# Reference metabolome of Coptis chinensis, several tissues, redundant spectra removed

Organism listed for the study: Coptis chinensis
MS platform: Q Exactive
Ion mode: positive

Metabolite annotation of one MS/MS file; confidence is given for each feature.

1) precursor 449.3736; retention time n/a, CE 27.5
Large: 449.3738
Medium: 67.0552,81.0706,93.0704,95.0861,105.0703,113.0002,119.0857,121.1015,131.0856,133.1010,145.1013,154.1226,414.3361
Best ion formula, uncertain: C27H49N2O3+. (p = 0.80).
Peak formulas, by exact mass: 67.0552 C5H7+ | 81.0706 C6H9+ | 93.0704 C7H9+ | 95.0861 C7H11+ | 105.0703 C8H9+ | 119.0857 C9H11+ | 121.1015 C9H13+ | 131.0856 C10H11+ | 133.1010 C10H13+ | 145.1013 C11H13+ | 154.1226 C9H16NO+ | 414.3361 C27H44NO2+ (H2O + NH3 lost) | 449.3738 C27H49N2O3+ precursor

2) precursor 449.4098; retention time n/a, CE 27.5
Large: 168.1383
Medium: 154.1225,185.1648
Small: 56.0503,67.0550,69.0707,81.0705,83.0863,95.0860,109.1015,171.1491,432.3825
Best ion formula, uncertain: C28H53N2O2+. (p = 0.55).
Peak formulas, by exact mass: 56.0503 C3H6N+ | 81.0705 C6H9+ | 154.1225 C9H16NO+ | 168.1383 C10H18NO+ | 171.1491 C9H19N2O+ | 185.1648 C10H21N2O+ | 432.3825 C28H50NO2+ (NH3 lost)

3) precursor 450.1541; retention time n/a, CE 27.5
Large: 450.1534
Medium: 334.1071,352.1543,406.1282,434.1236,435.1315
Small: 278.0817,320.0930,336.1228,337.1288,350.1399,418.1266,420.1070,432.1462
Best ion formula, uncertain: C25H24NO7+. (p = 0.79).
Peak formulas, by exact mass: 278.0817 C17H12NO3+ | 320.0930 C19H14NO4+ | 334.1071 C20H16NO4+ | 336.1228 C20H18NO4+ | 350.1399 C21H20NO4+ | 352.1543 C21H22NO4+ (C4H2O3 lost) | 406.1282 C23H20NO6+ (C2H4O lost) | 420.1070 C23H18NO7+ (C2H6 lost) | 432.1462 C25H22NO6+ (H2O lost) | 434.1236 C24H20NO7+ (CH4 lost) | 435.1315 C24H21NO7+• | 450.1534 C25H24NO7+ precursor

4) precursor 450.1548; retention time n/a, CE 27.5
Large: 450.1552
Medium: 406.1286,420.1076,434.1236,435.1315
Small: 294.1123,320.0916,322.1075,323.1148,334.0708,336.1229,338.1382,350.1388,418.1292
Best ion formula, uncertain: C25H24NO7+. (p = 0.79).
Peak formulas, by exact mass: 294.1123 C18H16NO3+ | 320.0916 C19H14NO4+ | 322.1075 C19H16NO4+ | 323.1148 C19H17NO4+• | 334.0708 C19H12NO5+ | 336.1229 C20H18NO4+ | 338.1382 C20H20NO4+ | 350.1388 C21H20NO4+ | 406.1286 C23H20NO6+ (C2H4O lost) | 418.1292 C24H20NO6+ (CH4O lost) | 420.1076 C23H18NO7+ (C2H6 lost) | 434.1236 C24H20NO7+ (CH4 lost) | 435.1315 C24H21NO7+• | 450.1552 C25H24NO7+ precursor

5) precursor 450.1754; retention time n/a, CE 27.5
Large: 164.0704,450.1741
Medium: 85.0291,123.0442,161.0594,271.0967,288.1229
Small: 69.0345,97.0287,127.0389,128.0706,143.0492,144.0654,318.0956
Ion C22H28NO9+, likely [M+H]+ of C22H27NO9; structure open. Class: Isoquinolines and derivatives. (p = 0.95).
Ranked candidates for C22H27NO9 [M+H]+: OCC1OC(Oc2cc(CC3NCCc4cc(O)c(O)cc43)ccc2O)C(O)C(O)C1O (in silico): 0.13 | OCC1OC(Oc2ccc(CC3NCCc4cc(O)c(O)cc43)cc2O)C(O)C(O)C1O (in silico): 0.04 | other: 0.83
Peak formulas, by exact mass: 69.0345 C4H5O+ | 85.0291 C4H5O2+ | 97.0287 C5H5O2+ | 123.0442 C7H7O2+ | 127.0389 C6H7O3+ | 128.0706 C6H10NO2+ | 143.0492 C10H7O+ | 144.0654 C6H10NO3+ | 161.0594 C10H9O2+ | 164.0704 C9H10NO2+ | 271.0967 C16H15O4+ | 288.1229 C16H18NO4+ | 318.0956 C13H18O9+• | 450.1741 C22H28NO9+ precursor

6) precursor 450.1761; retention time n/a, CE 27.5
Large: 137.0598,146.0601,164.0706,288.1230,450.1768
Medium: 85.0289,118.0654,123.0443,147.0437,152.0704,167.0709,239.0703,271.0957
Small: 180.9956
Ion C22H28NO9+, likely [M+H]+ of C22H27NO9; structure open. (p = 0.98).
Ranked candidates for C22H27NO9 [M+H]+: COc1cc(C2NCCc3cc(O)c(O)cc32)ccc1OC1OC(CO)C(O)C(O)C1O: 0.23 | other: 0.77
Peak formulas, by exact mass: 85.0289 C4H5O2+ | 118.0654 C8H8N+ | 123.0443 C7H7O2+ | 137.0598 C8H9O2+ | 146.0601 C9H8NO+ | 147.0437 C9H7O2+ | 152.0704 C8H10NO2+ | 164.0706 C9H10NO2+ | 167.0709 C9H11O3+ | 239.0703 C15H11O3+ | 271.0957 C16H15O4+ | 288.1230 C16H18NO4+ | 450.1768 C22H28NO9+ precursor

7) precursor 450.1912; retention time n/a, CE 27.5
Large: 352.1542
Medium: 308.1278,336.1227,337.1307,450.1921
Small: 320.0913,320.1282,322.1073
Ion C26H28NO6+, likely [M]+ of C26H28NO6; structure open. (p = 0.78).
Peak formulas, by exact mass: 308.1278 C19H18NO3+ | 322.1073 C19H16NO4+ | 336.1227 C20H18NO4+ | 337.1307 C20H19NO4+• | 352.1542 C21H22NO4+ (C5H6O2 lost) | 450.1921 C26H28NO6+ precursor

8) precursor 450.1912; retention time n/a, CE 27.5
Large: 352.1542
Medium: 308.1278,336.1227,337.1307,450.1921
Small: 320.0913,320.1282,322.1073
Ion C26H28NO6+, likely [M]+ of C26H28NO6; structure open. (p = 0.78).
Peak formulas, by exact mass: 308.1278 C19H18NO3+ | 322.1073 C19H16NO4+ | 336.1227 C20H18NO4+ | 337.1307 C20H19NO4+• | 352.1542 C21H22NO4+ (C5H6O2 lost) | 450.1921 C26H28NO6+ precursor

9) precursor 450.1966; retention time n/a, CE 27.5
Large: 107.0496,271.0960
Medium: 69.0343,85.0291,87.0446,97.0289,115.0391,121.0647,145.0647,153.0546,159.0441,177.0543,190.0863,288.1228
Composition C19H32NO11+; not identified further. (p = 1.00).
Peak formulas, by exact mass: 69.0343 C4H5O+ | 85.0291 C4H5O2+ | 87.0446 C4H7O2+ | 97.0289 C5H5O2+ | 107.0496 C7H7O+ | 115.0391 C5H7O3+ | 121.0647 C8H9O+ | 145.0647 C10H9O+ | 153.0546 C8H9O3+ | 159.0441 C10H7O2+ | 177.0543 C10H9O3+ | 190.0863 C11H12NO2+ | 271.0960 C16H15O4+ | 288.1228 C16H18NO4+

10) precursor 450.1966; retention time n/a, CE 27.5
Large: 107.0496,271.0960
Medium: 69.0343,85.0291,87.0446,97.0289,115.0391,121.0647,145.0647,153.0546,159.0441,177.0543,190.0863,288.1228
Composition C19H32NO11+; not identified further. (p = 1.00).
Peak formulas, by exact mass: 69.0343 C4H5O+ | 85.0291 C4H5O2+ | 87.0446 C4H7O2+ | 97.0289 C5H5O2+ | 107.0496 C7H7O+ | 115.0391 C5H7O3+ | 121.0647 C8H9O+ | 145.0647 C10H9O+ | 153.0546 C8H9O3+ | 159.0441 C10H7O2+ | 177.0543 C10H9O3+ | 190.0863 C11H12NO2+ | 271.0960 C16H15O4+ | 288.1228 C16H18NO4+

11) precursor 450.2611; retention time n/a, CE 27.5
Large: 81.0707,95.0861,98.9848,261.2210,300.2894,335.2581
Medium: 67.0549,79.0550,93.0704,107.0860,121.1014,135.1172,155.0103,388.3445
Composition C21H41NO7P+; not identified further. Class: Glycerophospholipids. (p = 0.99).
Peak formulas, by exact mass: 67.0549 C5H7+ | 79.0550 C6H7+ | 81.0707 C6H9+ | 93.0704 C7H9+ | 95.0861 C7H11+ | 98.9848 H4O4P+ | 107.0860 C8H11+ | 121.1014 C9H13+ | 135.1172 C10H15+ | 155.0103 C3H8O5P+ | 261.2210 C18H29O+ | 300.2894 C18H38NO2+

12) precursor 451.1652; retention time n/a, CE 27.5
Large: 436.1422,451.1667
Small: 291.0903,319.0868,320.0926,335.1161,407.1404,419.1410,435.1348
Composition C28H23N2O4+; not identified further. (p = 0.97).
Ranked candidates for C28H23N2O4 [M]+: COc1ccc2c(Cc3ccc(C#N)cc3)c3[n+](cc2c1OC)CCc1cc2c(cc1-3)OCO2: 0.21 | COc1ccc2c(Cc3ccccc3C#N)c3[n+](cc2c1OC)CCc1cc2c(cc1-3)OCO2: 0.19 | COc1ccc2c(Cc3cccc(C#N)c3)c3[n+](cc2c1OC)CCc1cc2c(cc1-3)OCO2: 0.06 | other: 0.54
Peak formulas, by exact mass: 320.0926 C19H14NO4+ | 419.1410 C27H19N2O3+ (CH4O lost) | 435.1348 C27H19N2O4+ (CH4 lost) | 436.1422 C27H20N2O4+• | 451.1667 C28H23N2O4+ precursor

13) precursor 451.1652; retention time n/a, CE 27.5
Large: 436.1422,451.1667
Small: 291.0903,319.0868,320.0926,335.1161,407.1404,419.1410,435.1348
Composition C28H23N2O4+; not identified further. (p = 0.97).
Ranked candidates for C28H23N2O4 [M]+: COc1ccc2c(Cc3ccc(C#N)cc3)c3[n+](cc2c1OC)CCc1cc2c(cc1-3)OCO2: 0.21 | COc1ccc2c(Cc3ccccc3C#N)c3[n+](cc2c1OC)CCc1cc2c(cc1-3)OCO2: 0.19 | COc1ccc2c(Cc3cccc(C#N)c3)c3[n+](cc2c1OC)CCc1cc2c(cc1-3)OCO2: 0.06 | other: 0.54
Peak formulas, by exact mass: 320.0926 C19H14NO4+ | 419.1410 C27H19N2O3+ (CH4O lost) | 435.1348 C27H19N2O4+ (CH4 lost) | 436.1422 C27H20N2O4+• | 451.1667 C28H23N2O4+ precursor

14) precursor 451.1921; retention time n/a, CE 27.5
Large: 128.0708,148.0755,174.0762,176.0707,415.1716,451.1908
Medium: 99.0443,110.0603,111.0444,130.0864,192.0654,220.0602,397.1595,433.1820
Ion C18H31N2O11+, likely [M+H]+ of C18H30N2O11; structure open. (p = 0.77).
Ranked candidates: CC(=O)NC1C(OC2C(O)C(COC(C)=O)OC(O)C2NC(C)=O)OC(C)C(O)C1O as [M+H]+: 0.29 | CC(=O)OCC1OC(OC2CC(N)C(OC(C)=O)OC2CO)C(N)C(OC(C)=O)C1O as [M+H]+: 0.18 | Nc1ccc(OCC2OC(OC3C(CO)OC(O)C(O)C3O)C(O)C(O)C2O)cc1 as [M+NH4]+: 0.06 | other: 0.47
Peak formulas, by exact mass: 99.0443 C5H7O2+ | 110.0603 C6H8NO+ | 111.0444 C6H7O2+ | 128.0708 C6H10NO2+ | 130.0864 C6H12NO2+ | 148.0755 C9H10NO+ | 174.0762 C7H12NO4+ | 176.0707 C10H10NO2+ | 192.0654 C10H10NO3+ | 220.0602 C11H10NO4+ | 397.1595 C18H25N2O8+ (3 H2O lost) | 415.1716 C18H27N2O9+ (2 H2O lost) | 433.1820 C18H29N2O10+ (H2O lost) | 451.1908 C18H31N2O11+ precursor

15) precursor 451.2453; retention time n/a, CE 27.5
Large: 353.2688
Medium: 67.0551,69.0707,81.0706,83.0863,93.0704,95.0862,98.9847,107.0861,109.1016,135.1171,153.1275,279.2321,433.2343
Formula C21H39O8P ([M+H]+), rings plus double bonds: 3. No structure assigned.
Peak formulas, by exact mass: 67.0551 C5H7+ | 69.0707 C5H9+ | 81.0706 C6H9+ | 83.0863 C6H11+ | 93.0704 C7H9+ | 95.0862 C7H11+ | 98.9847 H4O4P+ | 107.0861 C8H11+ | 109.1016 C8H13+ | 135.1171 C10H15+ | 153.1275 C10H17O+ | 279.2321 C18H31O2+ | 353.2688 C21H37O4+ (H3PO4 lost) | 433.2343 C21H38O7P+ (H2O lost)

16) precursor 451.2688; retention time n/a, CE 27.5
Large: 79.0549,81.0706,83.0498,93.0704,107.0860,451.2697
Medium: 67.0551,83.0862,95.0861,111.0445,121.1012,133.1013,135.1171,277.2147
Composition C25H39O7+; not identified further. (p = 0.97).
Peak formulas, by exact mass: 67.0551 C5H7+ | 79.0549 C6H7+ | 81.0706 C6H9+ | 83.0498 C5H7O+ | 83.0862 C6H11+ | 93.0704 C7H9+ | 95.0861 C7H11+ | 107.0860 C8H11+ | 111.0445 C6H7O2+ | 121.1012 C9H13+ | 133.1013 C10H13+ | 135.1171 C10H15+ | 451.2697 C25H39O7+ precursor

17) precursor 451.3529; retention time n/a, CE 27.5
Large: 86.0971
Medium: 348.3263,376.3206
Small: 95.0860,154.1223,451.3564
Ion C26H47N2O4+, likely [M+H]+ of C26H46N2O4; structure open. Class: Carboxylic acids and derivatives. (p = 0.95).
Peak formulas, by exact mass: 86.0971 C5H12N+ | 348.3263 C23H42NO+ | 376.3206 C24H42NO2+ (C2H5NO2 lost) | 451.3564 C26H47N2O4+ precursor

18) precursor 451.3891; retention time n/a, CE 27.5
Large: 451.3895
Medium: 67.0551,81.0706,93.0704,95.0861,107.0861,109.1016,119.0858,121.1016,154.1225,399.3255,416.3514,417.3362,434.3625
Composition C27H51N2O3+; not identified further. (p = 0.99).
Peak formulas, by exact mass: 67.0551 C5H7+ | 81.0706 C6H9+ | 93.0704 C7H9+ | 95.0861 C7H11+ | 107.0861 C8H11+ | 109.1016 C8H13+ | 119.0858 C9H11+ | 121.1016 C9H13+ | 154.1225 C9H16NO+ | 416.3514 C27H46NO2+ (H2O + NH3 lost) | 434.3625 C27H48NO3+ (NH3 lost) | 451.3895 C27H51N2O3+ precursor

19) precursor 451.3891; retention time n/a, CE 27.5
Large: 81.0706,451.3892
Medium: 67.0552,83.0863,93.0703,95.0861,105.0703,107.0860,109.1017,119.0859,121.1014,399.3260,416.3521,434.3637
Composition C27H51N2O3+; not identified further. (p = 0.99).
Peak formulas, by exact mass: 67.0552 C5H7+ | 81.0706 C6H9+ | 83.0863 C6H11+ | 93.0703 C7H9+ | 95.0861 C7H11+ | 105.0703 C8H9+ | 107.0860 C8H11+ | 109.1017 C8H13+ | 119.0859 C9H11+ | 121.1014 C9H13+ | 416.3521 C27H46NO2+ (H2O + NH3 lost) | 434.3637 C27H48NO3+ (NH3 lost) | 451.3892 C27H51N2O3+ precursor

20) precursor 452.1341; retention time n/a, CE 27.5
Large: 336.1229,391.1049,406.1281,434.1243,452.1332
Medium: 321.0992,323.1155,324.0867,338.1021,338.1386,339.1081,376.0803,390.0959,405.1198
Composition C24H22NO8+; not identified further. (p = 0.91).
Peak formulas, by exact mass: 321.0992 C19H15NO4+• | 323.1155 C19H17NO4+• | 324.0867 C18H14NO5+ | 336.1229 C20H18NO4+ | 338.1021 C19H16NO5+ | 338.1386 C20H20NO4+ | 376.0803 C21H14NO6+ (C3H8O2 lost) | 390.0959 C22H16NO6+ (C2H6O2 lost) | 391.1049 C22H17NO6+• | 405.1198 C23H19NO6+• | 406.1281 C23H20NO6+ (CH2O2 lost) | 434.1243 C24H20NO7+ (H2O lost) | 452.1332 C24H22NO8+ precursor
